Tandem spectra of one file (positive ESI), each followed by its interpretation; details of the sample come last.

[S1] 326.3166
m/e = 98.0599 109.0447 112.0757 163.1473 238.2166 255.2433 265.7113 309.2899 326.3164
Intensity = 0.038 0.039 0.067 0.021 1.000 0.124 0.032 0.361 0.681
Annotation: C19H40N3O+; most likely C19H39N3O as [M+H]+. No structure assigned. Likely class: Carboximidic acids and derivatives. Retention 3.3 min.
Annotated peaks: 112.0757 C6H10NO+; 238.2166 C15H28NO+; 255.2433 C15H31N2O+; 309.2899 C19H37N2O+; 326.3164 C19H40N3O+ (precursor)

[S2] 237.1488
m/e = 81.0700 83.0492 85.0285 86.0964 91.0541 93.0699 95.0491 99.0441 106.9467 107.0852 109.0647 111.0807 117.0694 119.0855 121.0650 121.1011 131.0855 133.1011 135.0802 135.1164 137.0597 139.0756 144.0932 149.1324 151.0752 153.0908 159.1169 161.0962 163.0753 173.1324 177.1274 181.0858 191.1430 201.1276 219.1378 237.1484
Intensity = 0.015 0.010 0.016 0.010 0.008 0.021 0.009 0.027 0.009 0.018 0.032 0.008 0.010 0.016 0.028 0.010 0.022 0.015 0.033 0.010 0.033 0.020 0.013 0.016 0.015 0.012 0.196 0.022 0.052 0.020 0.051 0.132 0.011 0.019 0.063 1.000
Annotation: The ion is C14H21O3+. Retention 3.3 min.
Annotated peaks: 81.0700 C6H9+; 83.0492 C5H7O+; 85.0285 C4H5O2+; 91.0541 C7H7+; 93.0699 C7H9+; 95.0491 C6H7O+; 99.0441 C5H7O2+; 107.0852 C8H11+; 109.0647 C7H9O+; 117.0694 C9H9+; 119.0855 C9H11+; 121.0650 C8H9O+; 121.1011 C9H13+; 131.0855 C10H11+; 133.1011 C10H13+; 135.0802 C9H11O+; 135.1164 C10H15+; 137.0597 C8H9O2+; 139.0756 C8H11O2+; 149.1324 C11H17+; 151.0752 C9H11O2+; 153.0908 C9H13O2+; 159.1169 C12H15+; 161.0962 C11H13O+; 163.0753 C10H11O2+; 173.1324 C13H17+; 177.1274 C12H17O+; 181.0858 C10H13O3+; 191.1430 C13H19O+; 201.1276 C14H17O+; 219.1378 C14H19O2+; 237.1484 C14H21O3+ (precursor)

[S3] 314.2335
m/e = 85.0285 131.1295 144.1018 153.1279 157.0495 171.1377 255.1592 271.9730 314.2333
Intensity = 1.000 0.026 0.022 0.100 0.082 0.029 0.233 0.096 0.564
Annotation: Lipid: CAR 10:1 (C17H31NO4, [M+H]+). Retention 3.5 min.
Annotated peaks: 85.0285 C4H5O2+; 153.1279 C10H17O+; 157.0495 C7H9O4+; 255.1592 C14H23O4+; 314.2333 C17H32NO4+ (precursor)

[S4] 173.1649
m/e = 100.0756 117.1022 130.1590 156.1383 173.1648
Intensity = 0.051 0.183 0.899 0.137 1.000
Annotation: C9H21N2O+; most likely C9H20N2O as [M+H]+. No structure assigned. Likely class: Organic carbonic acids and derivatives. Retention 3.5 min.
Chance of each structure for C9H20N2O [M+H]+: 1,1-dibutylurea, CCCCN(CCCC)C(N)=O: 0.46; something else: 0.54
Annotated peaks: 100.0756 C5H10NO+; 117.1022 C5H13N2O+; 130.1590 C8H20N+; 156.1383 C9H18NO+; 173.1648 C9H21N2O+ (precursor)

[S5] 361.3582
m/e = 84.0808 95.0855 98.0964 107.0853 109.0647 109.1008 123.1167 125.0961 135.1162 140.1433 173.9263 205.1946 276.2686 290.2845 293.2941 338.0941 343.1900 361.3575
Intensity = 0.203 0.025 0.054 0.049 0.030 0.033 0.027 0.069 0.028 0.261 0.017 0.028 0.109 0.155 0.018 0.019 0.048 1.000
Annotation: The ion is C24H45N2+. Retention 3.6 min.
Annotated peaks: 84.0808 C5H10N+; 95.0855 C7H11+; 98.0964 C6H12N+; 107.0853 C8H11+; 109.1008 C8H13+; 123.1167 C9H15+; 135.1162 C10H15+; 140.1433 C9H18N+; 205.1946 C15H25+; 276.2686 C19H34N+; 290.2845 C20H36N+; 293.2941 C19H37N2+; 361.3575 C24H45N2+ (precursor)

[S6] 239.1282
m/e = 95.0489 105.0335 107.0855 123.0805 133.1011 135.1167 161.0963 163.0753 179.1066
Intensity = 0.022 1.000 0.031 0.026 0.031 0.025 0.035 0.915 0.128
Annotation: C13H19O4+; most likely C13H18O4 as [M+H]+. No structure assigned. Likely class: Benzene and substituted derivatives. Retention 3.6 min.
Annotated peaks: 105.0335 C7H5O+; 163.0753 C10H11O2+; 179.1066 C11H15O2+

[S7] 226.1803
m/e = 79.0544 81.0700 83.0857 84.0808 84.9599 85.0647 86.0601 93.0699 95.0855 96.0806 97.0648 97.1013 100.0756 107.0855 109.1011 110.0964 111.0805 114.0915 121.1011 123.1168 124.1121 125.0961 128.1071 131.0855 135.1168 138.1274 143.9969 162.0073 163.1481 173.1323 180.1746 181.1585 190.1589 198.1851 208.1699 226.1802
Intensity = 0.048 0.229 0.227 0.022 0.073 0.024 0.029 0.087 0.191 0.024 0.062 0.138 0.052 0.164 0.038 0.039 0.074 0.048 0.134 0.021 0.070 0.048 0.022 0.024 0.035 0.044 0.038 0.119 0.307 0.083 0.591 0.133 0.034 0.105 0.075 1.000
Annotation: Level 3: related to the [M+H-H2O]+ ion of Brassylic acid, O=C(O)CCCCCCCCCCCC(=O)O, with +HN -O (-0.9840 Da). That gives C13H24NO2+. The scaffold is a hypothesis. Retention 3.6 min.
Annotated peaks: 79.0544 C6H7+; 81.0700 C6H9+; 83.0857 C6H11+; 84.0808 C5H10N+; 85.0647 C5H9O+; 93.0699 C7H9+; 95.0855 C7H11+; 96.0806 C6H10N+; 97.0648 C6H9O+; 97.1013 C7H13+; 100.0756 C5H10NO+; 107.0855 C8H11+; 109.1011 C8H13+; 110.0964 C7H12N+; 111.0805 C7H11O+; 114.0915 C6H12NO+; 121.1011 C9H13+; 123.1168 C9H15+; 124.1121 C8H14N+; 125.0961 C8H13O+; 128.1071 C7H14NO+; 131.0855 C10H11+; 135.1168 C10H15+; 138.1274 C9H16N+; 163.1481 C12H19+; 173.1323 C13H17+; 180.1746 C12H22N+; 181.1585 C12H21O+; 190.1589 C13H20N+; 208.1699 C13H22NO+; 226.1802 C13H24NO2+ (precursor)

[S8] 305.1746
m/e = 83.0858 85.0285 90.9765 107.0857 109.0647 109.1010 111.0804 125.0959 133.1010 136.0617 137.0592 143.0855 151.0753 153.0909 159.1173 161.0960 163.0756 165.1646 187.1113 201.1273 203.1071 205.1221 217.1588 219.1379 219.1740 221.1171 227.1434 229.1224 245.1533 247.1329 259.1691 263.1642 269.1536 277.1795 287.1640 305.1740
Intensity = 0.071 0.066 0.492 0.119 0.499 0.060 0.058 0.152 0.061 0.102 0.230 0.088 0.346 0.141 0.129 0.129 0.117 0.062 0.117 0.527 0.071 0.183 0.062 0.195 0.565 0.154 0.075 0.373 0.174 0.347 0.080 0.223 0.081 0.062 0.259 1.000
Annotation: The ion is C18H25O4+. Retention 3.6 min.
Annotated peaks: 83.0858 C6H11+; 85.0285 C4H5O2+; 107.0857 C8H11+; 109.0647 C7H9O+; 109.1010 C8H13+; 111.0804 C7H11O+; 125.0959 C8H13O+; 133.1010 C10H13+; 137.0592 C8H9O2+; 143.0855 C11H11+; 151.0753 C9H11O2+; 153.0909 C9H13O2+; 159.1173 C12H15+; 161.0960 C11H13O+; 163.0756 C10H11O2+; 165.1646 C12H21+; 187.1113 C13H15O+; 201.1273 C14H17O+; 203.1071 C13H15O2+; 205.1221 C13H17O2+; 217.1588 C15H21O+; 219.1379 C14H19O2+; 219.1740 C15H23O+; 221.1171 C13H17O3+; 227.1434 C16H19O+; 229.1224 C15H17O2+; 245.1533 C16H21O2+; 247.1329 C15H19O3+; 259.1691 C17H23O2+; 263.1642 C16H23O3+; 269.1536 C18H21O2+; 277.1795 C17H25O3+; 287.1640 C18H23O3+; 305.1740 C18H25O4+ (precursor)

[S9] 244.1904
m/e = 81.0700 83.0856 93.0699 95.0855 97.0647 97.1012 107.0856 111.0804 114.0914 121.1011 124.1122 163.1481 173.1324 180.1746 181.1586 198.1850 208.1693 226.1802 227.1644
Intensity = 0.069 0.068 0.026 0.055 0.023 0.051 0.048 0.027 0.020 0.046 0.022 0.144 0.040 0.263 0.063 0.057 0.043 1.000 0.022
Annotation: C13H26NO3+; most likely C13H25NO3 as [M+H]+. No structure assigned. Likely class: Fatty Acyls. Retention 3.6 min.
Chance of each structure for C13H25NO3 [M+H]+: 13-amino-13-oxotridecanoic acid, NC(=O)CCCCCCCCCCCC(=O)O (in silico): 0.21; something else: 0.79
Annotated peaks: 81.0700 C6H9+; 83.0856 C6H11+; 95.0855 C7H11+; 97.1012 C7H13+; 107.0856 C8H11+; 121.1011 C9H13+; 163.1481 C12H19+; 173.1324 C13H17+; 180.1746 C12H22N+; 181.1586 C12H21O+; 198.1850 C12H24NO+; 208.1693 C13H22NO+; 226.1802 C13H24NO2+

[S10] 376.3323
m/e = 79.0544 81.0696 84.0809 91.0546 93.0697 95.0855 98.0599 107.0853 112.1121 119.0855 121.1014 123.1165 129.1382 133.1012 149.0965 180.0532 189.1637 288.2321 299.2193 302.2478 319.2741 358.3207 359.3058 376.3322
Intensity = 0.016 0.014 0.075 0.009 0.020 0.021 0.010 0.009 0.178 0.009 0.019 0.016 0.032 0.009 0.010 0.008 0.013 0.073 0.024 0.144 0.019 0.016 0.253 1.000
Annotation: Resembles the [M+H]+ spectrum of FA 18:3 amide of spermidine (m/z 406.3792); the precursor differs by -C2H6. So [M+H]+ of C23H41N3O. Treat the relationship as a lead only. Retention 3.6 min.
Annotated peaks: 79.0544 C6H7+; 81.0696 C6H9+; 84.0809 C5H10N+; 91.0546 C7H7+; 93.0697 C7H9+; 95.0855 C7H11+; 98.0599 C5H8NO+; 107.0853 C8H11+; 112.1121 C7H14N+; 119.0855 C9H11+; 121.1014 C9H13+; 123.1165 C9H15+; 129.1382 C7H17N2+; 133.1012 C10H13+; 189.1637 C14H21+; 288.2321 C19H30NO+; 302.2478 C20H32NO+; 319.2741 C20H35N2O+; 359.3058 C23H39N2O+; 376.3322 C23H42N3O+ (precursor)

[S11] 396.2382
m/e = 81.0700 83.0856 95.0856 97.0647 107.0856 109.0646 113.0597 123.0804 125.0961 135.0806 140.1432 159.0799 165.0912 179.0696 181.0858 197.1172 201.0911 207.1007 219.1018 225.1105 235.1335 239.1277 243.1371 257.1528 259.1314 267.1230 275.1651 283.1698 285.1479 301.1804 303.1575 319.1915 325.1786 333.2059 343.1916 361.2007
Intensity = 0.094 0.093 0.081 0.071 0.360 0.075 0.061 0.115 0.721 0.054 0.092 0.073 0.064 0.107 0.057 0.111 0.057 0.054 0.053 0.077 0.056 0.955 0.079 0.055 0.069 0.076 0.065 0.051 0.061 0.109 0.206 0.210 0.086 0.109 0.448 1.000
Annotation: C21H34NO6+; most likely C21H30O6 as [M+NH4]+. No structure assigned. Retention 3.6 min.
Annotated peaks: 81.0700 C6H9+; 83.0856 C6H11+; 95.0856 C7H11+; 97.0647 C6H9O+; 107.0856 C8H11+; 109.0646 C7H9O+; 113.0597 C6H9O2+; 123.0804 C8H11O+; 125.0961 C8H13O+; 135.0806 C9H11O+; 159.0799 C11H11O+; 165.0912 C10H13O2+; 179.0696 C10H11O3+; 181.0858 C10H13O3+; 197.1172 C11H17O3+; 201.0911 C13H13O2+; 207.1007 C12H15O3+; 219.1018 C13H15O3+; 235.1335 C14H19O3+; 239.1277 C13H19O4+; 267.1230 C14H19O5+; 275.1651 C17H23O3+; 283.1698 C19H23O2+; 285.1479 C18H21O3+; 301.1804 C19H25O3+; 303.1575 C18H23O4+; 319.1915 C19H27O4+; 325.1786 C21H25O3+; 333.2059 C20H29O4+; 343.1916 C21H27O4+; 361.2007 C21H29O5+

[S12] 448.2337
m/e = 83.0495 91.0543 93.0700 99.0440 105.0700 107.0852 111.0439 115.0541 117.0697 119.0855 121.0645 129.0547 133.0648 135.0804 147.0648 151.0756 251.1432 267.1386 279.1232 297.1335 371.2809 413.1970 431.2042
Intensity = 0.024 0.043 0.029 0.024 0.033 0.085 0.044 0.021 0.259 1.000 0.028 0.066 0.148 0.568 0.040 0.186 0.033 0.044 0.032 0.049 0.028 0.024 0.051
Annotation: C24H34NO7+; most likely C24H30O7 as [M+NH4]+. No structure assigned. Retention 3.7 min.
Annotated peaks: 91.0543 C7H7+; 107.0852 C8H11+; 111.0439 C6H7O2+; 117.0697 C9H9+; 119.0855 C9H11+; 129.0547 C6H9O3+; 133.0648 C9H9O+; 135.0804 C9H11O+; 147.0648 C6H11O4+; 151.0756 C9H11O2+; 267.1386 C18H19O2+; 297.1335 C15H21O6+; 431.2042 C24H31O7+

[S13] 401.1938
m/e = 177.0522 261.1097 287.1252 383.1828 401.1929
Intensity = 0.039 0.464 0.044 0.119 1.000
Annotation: The ion is C21H30NaO6+. Retention 3.7 min.
Annotated peaks: 177.0522 C8H10NaO3+; 261.1097 C13H18NaO4+; 287.1252 C15H20NaO4+; 383.1828 C21H28NaO5+; 401.1929 C21H30NaO6+ (precursor)

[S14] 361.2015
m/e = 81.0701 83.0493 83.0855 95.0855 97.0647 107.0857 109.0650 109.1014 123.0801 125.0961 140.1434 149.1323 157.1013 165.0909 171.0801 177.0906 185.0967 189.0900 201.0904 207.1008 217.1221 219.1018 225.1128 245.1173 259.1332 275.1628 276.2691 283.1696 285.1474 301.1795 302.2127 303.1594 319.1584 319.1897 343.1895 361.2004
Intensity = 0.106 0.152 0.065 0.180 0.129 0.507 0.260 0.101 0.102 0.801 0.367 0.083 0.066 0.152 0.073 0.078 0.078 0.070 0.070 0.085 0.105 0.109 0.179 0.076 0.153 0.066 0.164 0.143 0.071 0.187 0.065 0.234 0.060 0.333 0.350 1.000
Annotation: The ion is C21H29O5+. Retention 3.7 min.
Annotated peaks: 81.0701 C6H9+; 83.0493 C5H7O+; 83.0855 C6H11+; 95.0855 C7H11+; 97.0647 C6H9O+; 107.0857 C8H11+; 109.0650 C7H9O+; 109.1014 C8H13+; 123.0801 C8H11O+; 125.0961 C8H13O+; 149.1323 C11H17+; 157.1013 C12H13+; 165.0909 C10H13O2+; 171.0801 C12H11O+; 177.0906 C11H13O2+; 185.0967 C13H13O+; 189.0900 C12H13O2+; 201.0904 C13H13O2+; 207.1008 C12H15O3+; 217.1221 C14H17O2+; 219.1018 C13H15O3+; 225.1128 C12H17O4+; 245.1173 C15H17O3+; 259.1332 C16H19O3+; 275.1628 C17H23O3+; 283.1696 C19H23O2+; 285.1474 C18H21O3+; 301.1795 C19H25O3+; 303.1594 C18H23O4+; 319.1897 C19H27O4+; 343.1895 C21H27O4+; 361.2004 C21H29O5+ (precursor)

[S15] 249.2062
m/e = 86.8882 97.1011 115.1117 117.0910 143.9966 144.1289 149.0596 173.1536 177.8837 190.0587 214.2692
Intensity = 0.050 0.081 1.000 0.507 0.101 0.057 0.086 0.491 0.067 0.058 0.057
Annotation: C13H29O4+; most likely C13H28O4 as [M+H]+. No structure assigned. Likely class: Organooxygen compounds. Retention 3.8 min.
Chance of each structure for C13H28O4 [M+H]+: Tri(propylene glycol) butyl ether, CCCCOCC(C)OCC(C)OCC(C)O: 0.30; 2-[2-(2-butoxypropoxy)propoxy]propan-1-ol, CCCCOC(C)COC(C)COC(C)CO: 0.08; 1-[1-(2-butoxypropoxy)propan-2-yloxy]propan-2-ol, CCCCOC(C)COCC(C)OCC(C)O: 0.04; something else: 0.58
Annotated peaks: 97.1011 C7H13+; 115.1117 C7H15O+; 117.0910 C6H13O2+; 173.1536 C10H21O2+

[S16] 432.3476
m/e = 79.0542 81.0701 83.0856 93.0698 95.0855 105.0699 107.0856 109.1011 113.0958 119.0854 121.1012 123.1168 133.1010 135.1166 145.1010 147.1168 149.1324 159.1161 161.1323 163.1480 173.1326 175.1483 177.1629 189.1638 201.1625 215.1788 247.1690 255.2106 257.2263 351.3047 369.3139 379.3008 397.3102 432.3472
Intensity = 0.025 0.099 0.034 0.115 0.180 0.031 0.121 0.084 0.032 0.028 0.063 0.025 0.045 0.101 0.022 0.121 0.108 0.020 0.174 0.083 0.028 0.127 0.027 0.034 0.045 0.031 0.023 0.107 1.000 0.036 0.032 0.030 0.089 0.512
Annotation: The ion is C27H46NO3+. Retention 3.9 min.
Annotated peaks: 81.0701 C6H9+; 93.0698 C7H9+; 95.0855 C7H11+; 107.0856 C8H11+; 109.1011 C8H13+; 121.1012 C9H13+; 133.1010 C10H13+; 135.1166 C10H15+; 147.1168 C11H15+; 149.1324 C11H17+; 161.1323 C12H17+; 163.1480 C12H19+; 175.1483 C13H19+; 255.2106 C19H27+; 257.2263 C19H29+; 397.3102 C27H41O2+; 432.3472 C27H46NO3+ (precursor)

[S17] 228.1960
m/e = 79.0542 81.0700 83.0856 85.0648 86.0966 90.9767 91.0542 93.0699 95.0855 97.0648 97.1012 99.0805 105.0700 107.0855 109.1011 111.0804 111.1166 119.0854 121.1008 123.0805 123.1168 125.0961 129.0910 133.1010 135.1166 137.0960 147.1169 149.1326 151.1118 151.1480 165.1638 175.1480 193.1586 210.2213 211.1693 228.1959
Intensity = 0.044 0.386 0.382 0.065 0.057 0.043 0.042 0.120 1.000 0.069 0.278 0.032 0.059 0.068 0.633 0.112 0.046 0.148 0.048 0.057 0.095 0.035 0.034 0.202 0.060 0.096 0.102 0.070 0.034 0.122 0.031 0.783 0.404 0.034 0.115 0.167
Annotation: The ion is C13H26NO2+. Likely class: Fatty Acyls. Retention 3.9 min.
Annotated peaks: 79.0542 C6H7+; 81.0700 C6H9+; 83.0856 C6H11+; 85.0648 C5H9O+; 86.0966 C5H12N+; 91.0542 C7H7+; 93.0699 C7H9+; 95.0855 C7H11+; 97.0648 C6H9O+; 97.1012 C7H13+; 105.0700 C8H9+; 107.0855 C8H11+; 109.1011 C8H13+; 111.0804 C7H11O+; 111.1166 C8H15+; 119.0854 C9H11+; 121.1008 C9H13+; 123.0805 C8H11O+; 123.1168 C9H15+; 133.1010 C10H13+; 135.1166 C10H15+; 147.1169 C11H15+; 149.1326 C11H17+; 151.1480 C11H19+; 175.1480 C13H19+; 193.1586 C13H21O+; 211.1693 C13H23O2+; 228.1959 C13H26NO2+ (precursor)

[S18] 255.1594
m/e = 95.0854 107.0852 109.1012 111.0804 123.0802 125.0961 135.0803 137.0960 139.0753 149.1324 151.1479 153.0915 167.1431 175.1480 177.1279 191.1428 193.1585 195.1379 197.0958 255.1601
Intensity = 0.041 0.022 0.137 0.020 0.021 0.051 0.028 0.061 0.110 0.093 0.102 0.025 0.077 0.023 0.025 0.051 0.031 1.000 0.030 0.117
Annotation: The ion is C14H23O4+. Retention 3.9 min.
Annotated peaks: 95.0854 C7H11+; 109.1012 C8H13+; 125.0961 C8H13O+; 137.0960 C9H13O+; 139.0753 C8H11O2+; 149.1324 C11H17+; 151.1479 C11H19+; 167.1431 C11H19O+; 191.1428 C13H19O+; 195.1379 C12H19O2+; 255.1601 C14H23O4+ (precursor)

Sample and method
Sample origin: Tunicata
MS platform: Q Exactive
Study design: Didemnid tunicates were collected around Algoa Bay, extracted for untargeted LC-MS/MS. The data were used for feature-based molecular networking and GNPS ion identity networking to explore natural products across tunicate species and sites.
Preparation in this study: Frozen tunicate tissue extracted with dichloromethane-methanol (2:1); reverse phase C18 LC, ESI positive, Q Exactive.
Method: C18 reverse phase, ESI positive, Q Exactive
Strain: Didemnum sp 006 RSA SPN Brightorangecrust
Extract: dichloromethane-methanol (2:1)
Material: tunicate tissue
Data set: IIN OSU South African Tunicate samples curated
